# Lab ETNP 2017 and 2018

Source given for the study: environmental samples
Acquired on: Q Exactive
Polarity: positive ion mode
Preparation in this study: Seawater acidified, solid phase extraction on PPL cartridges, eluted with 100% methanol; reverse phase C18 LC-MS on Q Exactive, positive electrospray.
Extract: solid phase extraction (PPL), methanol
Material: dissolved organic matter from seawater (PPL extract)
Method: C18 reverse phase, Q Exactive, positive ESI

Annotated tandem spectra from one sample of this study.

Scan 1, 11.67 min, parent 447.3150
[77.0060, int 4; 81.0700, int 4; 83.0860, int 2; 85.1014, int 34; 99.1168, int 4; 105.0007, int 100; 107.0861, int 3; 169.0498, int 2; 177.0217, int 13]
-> Likely formula C24H46O5S ([M+H]+, ion C24H47O5S+).
Fragment ions: 177.0217: C6H9O4S+ | 105.0007: C3H5O2S+ | 99.1168: C7H15+ | 85.1014: C6H13+ | 77.0060: C2H5OS+

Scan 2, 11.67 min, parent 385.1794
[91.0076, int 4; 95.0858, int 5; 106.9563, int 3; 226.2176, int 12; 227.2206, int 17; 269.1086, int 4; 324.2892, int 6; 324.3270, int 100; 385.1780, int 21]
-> No annotation.

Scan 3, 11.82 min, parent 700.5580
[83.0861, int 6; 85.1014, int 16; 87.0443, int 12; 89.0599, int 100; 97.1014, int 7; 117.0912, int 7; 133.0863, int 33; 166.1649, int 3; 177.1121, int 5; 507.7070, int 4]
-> Likely formula C36H74O11 ([M+NH4]+, ion C36H78NO11+).
Candidates for C36H74O11 [M+NH4]+, with the chance of each: 0.50 CCCCCCCCCCCCCCCCOCCOCCOCCOCCOCCOCCOCCOCCOCCOCCO | 0.50 other
Fragment ions: 177.1121: C8H17O4+ | 133.0863: C6H13O3+ | 117.0912: C6H13O2+ | 97.1014: C7H13+ | 89.0599: C4H9O2+ | 87.0443: C4H7O2+ | 85.1014: C6H13+ | 83.0861: C6H11+

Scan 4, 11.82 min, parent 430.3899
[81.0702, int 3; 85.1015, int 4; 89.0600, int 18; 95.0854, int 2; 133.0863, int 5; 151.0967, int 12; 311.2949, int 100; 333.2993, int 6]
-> Formula only (level 4): ion C25H52NO4+; adduct uncertain.
Fragment ions: 333.2993: C19H41O4+ loss of C6H11N | 311.2949: C20H39O2+ | 151.0967: C6H15O4+ | 85.1015: C6H13+

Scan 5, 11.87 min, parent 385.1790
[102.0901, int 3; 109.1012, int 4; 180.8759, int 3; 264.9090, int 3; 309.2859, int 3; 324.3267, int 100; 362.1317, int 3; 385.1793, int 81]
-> No confident match or formula.

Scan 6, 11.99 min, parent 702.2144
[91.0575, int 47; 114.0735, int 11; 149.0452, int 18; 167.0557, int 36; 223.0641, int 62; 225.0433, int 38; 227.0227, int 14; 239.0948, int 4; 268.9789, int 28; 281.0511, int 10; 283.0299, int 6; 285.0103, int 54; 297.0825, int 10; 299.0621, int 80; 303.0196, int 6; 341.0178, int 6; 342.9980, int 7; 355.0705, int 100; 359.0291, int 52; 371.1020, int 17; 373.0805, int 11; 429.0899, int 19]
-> Unassigned.

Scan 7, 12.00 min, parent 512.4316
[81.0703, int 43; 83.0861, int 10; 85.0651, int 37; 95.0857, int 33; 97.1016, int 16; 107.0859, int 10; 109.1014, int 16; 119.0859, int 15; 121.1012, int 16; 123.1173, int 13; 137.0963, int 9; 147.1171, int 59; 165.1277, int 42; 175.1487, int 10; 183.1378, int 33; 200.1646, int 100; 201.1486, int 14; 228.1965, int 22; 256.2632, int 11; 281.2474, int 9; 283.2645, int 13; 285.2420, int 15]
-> The ion is C30H58NO5+.
Fragment ions: 285.2420: C17H33O3+ | 283.2645: C18H35O2+ | 281.2474: C18H33O2+ | 256.2632: C16H34NO+ | 228.1965: C13H26NO2+ | 201.1486: C11H21O3+ | 200.1646: C11H22NO2+ | 183.1378: C11H19O2+ | 175.1487: C13H19+ | 165.1277: C11H17O+ | 147.1171: C11H15+ | 137.0963: C9H13O+ | 123.1173: C9H15+ | 119.0859: C9H11+ | 109.1014: C8H13+ | 107.0859: C8H11+ | 97.1016: C7H13+ | 95.0857: C7H11+ | 85.0651: C5H9O+ | 83.0861: C6H11+ | 81.0703: C6H9+

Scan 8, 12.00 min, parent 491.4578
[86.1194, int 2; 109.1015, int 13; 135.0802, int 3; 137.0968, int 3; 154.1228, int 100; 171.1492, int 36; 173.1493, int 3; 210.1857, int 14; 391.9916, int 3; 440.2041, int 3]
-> The ion is C31H59N2O2+.
Fragment ions: 210.1857: C13H24NO+ | 171.1492: C9H19N2O+ | 154.1228: C9H16NO+ | 109.1015: C8H13+

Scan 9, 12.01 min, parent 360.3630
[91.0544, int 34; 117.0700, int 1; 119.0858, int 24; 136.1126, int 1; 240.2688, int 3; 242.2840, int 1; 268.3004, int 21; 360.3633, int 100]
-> The ion is C25H46N+.
Fragment ions: 360.3633: C25H46N+ precursor | 268.3004: C18H38N+ loss of C7H8 | 240.2688: C16H34N+ | 119.0858: C9H11+ | 117.0700: C9H9+ | 91.0544: C7H7+

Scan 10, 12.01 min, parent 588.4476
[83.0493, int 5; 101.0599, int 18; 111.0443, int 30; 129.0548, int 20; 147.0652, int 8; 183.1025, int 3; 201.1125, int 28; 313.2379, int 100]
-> Likely formula C32H58O8 ([M+NH4]+, ion C32H62NO8+).
Fragment ions: 313.2379: C18H33O4+ | 201.1125: C10H17O4+ | 147.0652: C6H11O4+ | 129.0548: C6H9O3+ | 111.0443: C6H7O2+ | 101.0599: C5H9O2+ | 83.0493: C5H7O+

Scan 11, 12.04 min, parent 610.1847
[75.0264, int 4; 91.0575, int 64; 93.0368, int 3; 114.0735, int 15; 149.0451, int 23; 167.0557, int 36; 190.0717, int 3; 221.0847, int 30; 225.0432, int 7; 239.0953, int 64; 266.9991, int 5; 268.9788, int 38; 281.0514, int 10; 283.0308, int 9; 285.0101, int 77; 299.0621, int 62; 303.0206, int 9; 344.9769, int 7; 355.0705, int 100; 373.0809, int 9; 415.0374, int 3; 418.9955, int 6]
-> Unknown.

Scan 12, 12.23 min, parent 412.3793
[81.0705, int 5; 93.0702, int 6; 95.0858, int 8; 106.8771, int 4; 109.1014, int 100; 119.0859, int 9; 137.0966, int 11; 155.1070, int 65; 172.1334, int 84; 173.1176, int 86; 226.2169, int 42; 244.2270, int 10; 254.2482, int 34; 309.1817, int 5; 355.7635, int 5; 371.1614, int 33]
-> Likely formula C25H49NO3 ([M+H]+, ion C25H50NO3+).
Fragment ions: 254.2482: C16H32NO+ | 244.2270: C14H30NO2+ | 226.2169: C14H28NO+ | 173.1176: C9H17O3+ | 172.1334: C9H18NO2+ | 155.1070: C9H15O2+ | 137.0966: C9H13O+ | 119.0859: C9H11+ | 109.1014: C8H13+ | 95.0858: C7H11+ | 93.0702: C7H9+ | 81.0705: C6H9+

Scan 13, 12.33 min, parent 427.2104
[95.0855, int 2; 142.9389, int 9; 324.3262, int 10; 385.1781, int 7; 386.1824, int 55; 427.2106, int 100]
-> Unassigned.

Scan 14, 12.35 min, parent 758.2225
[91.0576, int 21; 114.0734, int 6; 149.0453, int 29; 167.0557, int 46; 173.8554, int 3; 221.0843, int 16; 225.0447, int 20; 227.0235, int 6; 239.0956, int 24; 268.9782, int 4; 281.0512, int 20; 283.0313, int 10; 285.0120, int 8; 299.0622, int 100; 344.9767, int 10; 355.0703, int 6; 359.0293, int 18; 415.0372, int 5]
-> Not annotated.

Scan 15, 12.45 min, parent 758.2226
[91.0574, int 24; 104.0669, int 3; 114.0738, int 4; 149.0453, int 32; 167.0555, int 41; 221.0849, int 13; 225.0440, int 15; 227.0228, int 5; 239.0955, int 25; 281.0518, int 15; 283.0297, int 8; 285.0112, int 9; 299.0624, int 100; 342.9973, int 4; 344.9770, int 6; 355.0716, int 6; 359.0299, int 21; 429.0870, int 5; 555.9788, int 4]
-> Not annotated.

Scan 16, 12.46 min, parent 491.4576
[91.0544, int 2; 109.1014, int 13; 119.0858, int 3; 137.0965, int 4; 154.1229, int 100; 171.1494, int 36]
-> The ion is C31H59N2O2+.
Fragment ions: 171.1494: C9H19N2O+ | 154.1229: C9H16NO+ | 109.1014: C8H13+

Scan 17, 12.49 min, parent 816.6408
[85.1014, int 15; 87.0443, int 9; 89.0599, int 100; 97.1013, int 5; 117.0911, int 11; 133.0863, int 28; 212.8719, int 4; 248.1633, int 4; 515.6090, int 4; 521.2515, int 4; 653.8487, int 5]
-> Likely formula C42H86O13 ([M+NH4]+, ion C42H90NO13+). Likely class: Organooxygen compounds.
Candidates for C42H86O13 [M+NH4]+, with the chance of each: 0.30 CCCCCCCCCCCCCCCCCCOCCOCCOCCOCCOCCOCCOCCOCCOCCOCCOCCOCCO | 0.70 other
Fragment ions: 133.0863: C6H13O3+ | 117.0911: C6H13O2+ | 97.1013: C7H13+ | 89.0599: C4H9O2+ | 87.0443: C4H7O2+ | 85.1014: C6H13+

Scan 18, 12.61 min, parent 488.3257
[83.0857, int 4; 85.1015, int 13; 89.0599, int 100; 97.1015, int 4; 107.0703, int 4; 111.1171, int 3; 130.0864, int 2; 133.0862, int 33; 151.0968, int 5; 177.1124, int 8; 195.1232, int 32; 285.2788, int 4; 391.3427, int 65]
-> Likely formula C22H46O8S ([M+NH4]+, ion C22H50NO8S+).
Candidates for C22H46O8S [M+NH4]+, with the chance of each: 0.58 CCCCCCCCCCCCCCOCCOCCOCCOCCOS(=O)(=O)O | 0.42 other
Fragment ions: 391.3427: C22H47O5+ loss of H3NO3S | 285.2788: C18H37O2+ | 195.1232: C8H19O5+ | 177.1124: C8H17O4+ | 151.0968: C6H15O4+ | 133.0862: C6H13O3+ | 107.0703: C4H11O3+ | 97.1015: C7H13+ | 89.0599: C4H9O2+ | 85.1015: C6H13+ | 83.0857: C6H11+

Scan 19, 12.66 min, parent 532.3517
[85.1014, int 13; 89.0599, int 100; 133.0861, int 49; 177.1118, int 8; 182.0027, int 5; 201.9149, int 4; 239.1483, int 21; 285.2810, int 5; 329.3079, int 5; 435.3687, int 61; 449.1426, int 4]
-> Likely formula C24H50O9S ([M+NH4]+, ion C24H54NO9S+). Likely class: Organic sulfuric acids and derivatives.
Candidates for C24H50O9S [M+NH4]+, with the chance of each: 0.30 CCCCCCCCCCCCCCOCCOCCOCCOCCOCCOS(=O)(=O)O | 0.70 other
Fragment ions: 435.3687: C24H51O6+ loss of H3NO3S | 239.1483: C10H23O6+ | 177.1118: C8H17O4+ | 133.0861: C6H13O3+ | 89.0599: C4H9O2+ | 85.1014: C6H13+

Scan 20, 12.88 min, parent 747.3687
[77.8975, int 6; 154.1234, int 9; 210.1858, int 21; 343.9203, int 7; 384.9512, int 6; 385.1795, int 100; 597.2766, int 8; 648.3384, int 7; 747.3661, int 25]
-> Not annotated.

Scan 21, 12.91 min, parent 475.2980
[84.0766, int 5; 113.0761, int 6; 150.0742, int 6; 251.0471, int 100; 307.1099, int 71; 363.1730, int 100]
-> Likely formula C28H43O4P ([M+H]+, ion C28H44O4P+). Likely class: Organic phosphoric acids and derivatives.
Candidates for C28H43O4P [M+H]+, with the chance of each: 0.40 bis(2,4-ditert-butylphenyl) hydrogen phosphate, CC(C)(C)c1ccc(OP(=O)(O)Oc2ccc(C(C)(C)C)cc2C(C)(C)C)c(C(C)(C)C)c1 | 0.60 other
Fragment ions: 363.1730: C20H28O4P+ | 307.1099: C16H20O4P+ | 251.0471: C12H12O4P+

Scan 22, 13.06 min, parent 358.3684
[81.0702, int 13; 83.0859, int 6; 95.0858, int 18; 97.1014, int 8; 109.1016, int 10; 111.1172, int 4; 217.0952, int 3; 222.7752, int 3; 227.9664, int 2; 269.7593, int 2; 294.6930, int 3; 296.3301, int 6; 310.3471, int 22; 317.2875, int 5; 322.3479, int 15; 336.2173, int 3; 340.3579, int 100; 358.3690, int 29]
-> Likely formula C22H47NO2 ([M+H]+, ion C22H48NO2+).
Fragment ions: 358.3690: C22H48NO2+ precursor | 340.3579: C22H46NO+ loss of H2O | 322.3479: C22H44N+ loss of 2 H2O | 310.3471: C21H44N+ loss of CH4O2 | 109.1016: C8H13+ | 97.1014: C7H13+ | 95.0858: C7H11+ | 83.0859: C6H11+ | 81.0702: C6H9+
